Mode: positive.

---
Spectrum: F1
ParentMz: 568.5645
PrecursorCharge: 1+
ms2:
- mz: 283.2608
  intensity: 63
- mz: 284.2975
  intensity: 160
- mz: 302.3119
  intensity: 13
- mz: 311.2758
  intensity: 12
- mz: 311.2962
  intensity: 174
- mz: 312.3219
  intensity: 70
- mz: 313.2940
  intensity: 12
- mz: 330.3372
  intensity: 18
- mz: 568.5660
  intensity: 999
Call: Ion formula C36H74NO3+; adduct and structure open. Class: Fatty Acyls. Confidence 0.99. tR 36.2 min.
Fragment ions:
- 568.5660 C36H74NO3+ (precursor)
- 330.3372 C20H44NO2+
- 311.2962 C20H39O2+
- 284.2975 C18H38NO+

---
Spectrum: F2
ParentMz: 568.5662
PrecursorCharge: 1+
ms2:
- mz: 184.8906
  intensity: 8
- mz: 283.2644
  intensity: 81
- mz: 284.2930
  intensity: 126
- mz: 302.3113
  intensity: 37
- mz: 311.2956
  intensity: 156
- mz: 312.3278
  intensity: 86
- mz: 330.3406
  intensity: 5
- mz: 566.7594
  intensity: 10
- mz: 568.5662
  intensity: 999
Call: Ion formula C36H74NO3+; adduct and structure open. Class: Fatty Acyls. Confidence 0.99. tR 36.2 min.
Fragment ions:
- 568.5662 C36H74NO3+ (precursor)
- 312.3278 C20H42NO+
- 311.2956 C20H39O2+
- 283.2644 C18H35O2+

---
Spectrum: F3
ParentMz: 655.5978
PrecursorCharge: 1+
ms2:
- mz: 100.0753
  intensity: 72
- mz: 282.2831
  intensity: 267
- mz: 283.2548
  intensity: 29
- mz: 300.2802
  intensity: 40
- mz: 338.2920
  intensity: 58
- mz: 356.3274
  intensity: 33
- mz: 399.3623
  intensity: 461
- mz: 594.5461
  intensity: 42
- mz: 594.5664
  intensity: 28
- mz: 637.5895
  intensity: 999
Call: C39H79N2O5+; most likely C39H78N2O5 as [M+H]+. No structure assigned. Class: Fatty Acyls. Confidence 0.98. tR 37.7 min.
Fragment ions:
- 637.5895 C39H77N2O4+ (H2O lost)
- 594.5461 C37H72NO4+ (C2H7NO lost)
- 100.0753 C5H10NO+
Candidates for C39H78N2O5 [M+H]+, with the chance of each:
- CCCCCCCCCCCCCCCC(=O)N(CCO)CC(O)CN(CCO)C(=O)CCCCCCCCCCCCCCC (0.47)
- CCCCCCCCCCCCCCCC(=O)N(CCO)C(C(C)O)N(CCO)C(=O)CCCCCCCCCCCCCCC (0.13)
- none of these (0.40)

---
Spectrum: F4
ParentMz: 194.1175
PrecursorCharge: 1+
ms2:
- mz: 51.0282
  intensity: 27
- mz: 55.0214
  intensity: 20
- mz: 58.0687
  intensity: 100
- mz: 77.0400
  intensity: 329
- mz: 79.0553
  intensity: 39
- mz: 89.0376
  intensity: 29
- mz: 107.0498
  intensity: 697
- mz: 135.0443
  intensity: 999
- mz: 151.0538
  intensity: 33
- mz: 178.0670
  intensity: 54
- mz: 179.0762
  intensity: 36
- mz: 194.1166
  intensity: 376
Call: Ion formula C11H16NO2+; adduct and structure open. Confidence 1.00. tR 40.0 min.
Fragment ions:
- 194.1166 C11H16NO2+ (precursor)
- 135.0443 C8H7O2+ (C3H9N lost)
- 107.0498 C7H7O+ (C4H9NO lost)

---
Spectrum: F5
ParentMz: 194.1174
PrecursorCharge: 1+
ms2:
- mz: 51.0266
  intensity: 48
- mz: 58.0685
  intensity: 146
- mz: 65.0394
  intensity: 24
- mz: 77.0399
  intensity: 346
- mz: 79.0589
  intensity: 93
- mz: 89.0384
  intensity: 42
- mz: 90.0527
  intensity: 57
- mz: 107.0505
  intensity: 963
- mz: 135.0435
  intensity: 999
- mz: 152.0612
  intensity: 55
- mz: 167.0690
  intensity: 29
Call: Ion formula C11H16NO2+; adduct and structure open. Confidence 1.00. tR 40.1 min.
Fragment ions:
- 135.0435 C8H7O2+ (C3H9N lost)
- 107.0505 C7H7O+ (C4H9NO lost)
- 89.0384 C7H5+ (C4H11NO2 lost)
- 77.0399 C6H5+ (C5H11NO2 lost)

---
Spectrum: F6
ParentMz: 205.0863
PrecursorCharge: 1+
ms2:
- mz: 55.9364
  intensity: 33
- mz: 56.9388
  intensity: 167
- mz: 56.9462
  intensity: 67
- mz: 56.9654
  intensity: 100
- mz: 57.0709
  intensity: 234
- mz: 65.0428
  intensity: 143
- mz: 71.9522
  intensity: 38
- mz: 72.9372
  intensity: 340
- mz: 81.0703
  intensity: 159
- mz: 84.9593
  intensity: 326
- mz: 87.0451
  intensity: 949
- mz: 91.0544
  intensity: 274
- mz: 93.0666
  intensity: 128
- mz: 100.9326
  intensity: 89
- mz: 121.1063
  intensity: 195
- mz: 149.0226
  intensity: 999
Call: Ion formula C12H13O3+; adduct and structure open. Confidence 0.90. tR 40.3 min.
Fragment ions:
- 149.0226 C8H5O3+ (C4H8 lost)
- 91.0544 C7H7+ (C5H6O3 lost)
- 87.0451 C4H7O2+ (C8H6O lost)
- 81.0703 C6H9+ (C6H4O3 lost)
- 57.0709 C4H9+ (C8H4O3 lost)
Candidates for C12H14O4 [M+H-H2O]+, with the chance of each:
- Diethyl phthalate, CCOC(=O)c1ccccc1C(=O)OCC (0.17)
- Monobutyl phthalate, CCCCOC(=O)c1ccccc1C(=O)O (0.07)
- none of these (0.76)

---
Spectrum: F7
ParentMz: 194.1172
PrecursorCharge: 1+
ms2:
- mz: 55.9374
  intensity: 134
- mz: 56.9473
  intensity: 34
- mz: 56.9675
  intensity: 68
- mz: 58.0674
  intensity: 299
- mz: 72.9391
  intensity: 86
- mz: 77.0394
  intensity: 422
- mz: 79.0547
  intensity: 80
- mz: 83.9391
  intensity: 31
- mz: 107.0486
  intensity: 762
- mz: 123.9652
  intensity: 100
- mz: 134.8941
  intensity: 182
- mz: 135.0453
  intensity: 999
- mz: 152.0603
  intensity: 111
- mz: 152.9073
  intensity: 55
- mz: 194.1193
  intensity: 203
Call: Ion formula C11H16NO2+; adduct and structure open. Confidence 1.00. tR 40.4 min.
Fragment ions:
- 194.1193 C11H16NO2+ (precursor)
- 135.0453 C8H7O2+ (C3H9N lost)
- 107.0486 C7H7O+ (C4H9NO lost)
- 79.0547 C6H7+ (C5H9NO2 lost)
- 77.0394 C6H5+ (C5H11NO2 lost)

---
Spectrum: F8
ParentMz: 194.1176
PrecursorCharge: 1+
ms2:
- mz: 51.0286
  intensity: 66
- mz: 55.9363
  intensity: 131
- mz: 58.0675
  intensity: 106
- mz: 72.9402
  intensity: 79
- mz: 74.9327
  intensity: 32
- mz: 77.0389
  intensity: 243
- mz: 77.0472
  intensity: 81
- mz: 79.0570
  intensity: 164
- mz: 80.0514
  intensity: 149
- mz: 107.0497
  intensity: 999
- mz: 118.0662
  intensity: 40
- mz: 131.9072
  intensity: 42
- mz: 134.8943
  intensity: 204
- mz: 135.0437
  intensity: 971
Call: Ion formula C11H16NO2+; adduct and structure open. Confidence 1.00. tR 40.4 min.
Fragment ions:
- 135.0437 C8H7O2+ (C3H9N lost)
- 118.0662 C8H8N+ (C3H8O2 lost)
- 107.0497 C7H7O+ (C4H9NO lost)
- 77.0389 C6H5+ (C5H11NO2 lost)

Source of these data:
Source given for the study: vinegar
Acquired on: Agilent 5977B,  TripleTOF5600
This injection: material: commercial vinegar
Title: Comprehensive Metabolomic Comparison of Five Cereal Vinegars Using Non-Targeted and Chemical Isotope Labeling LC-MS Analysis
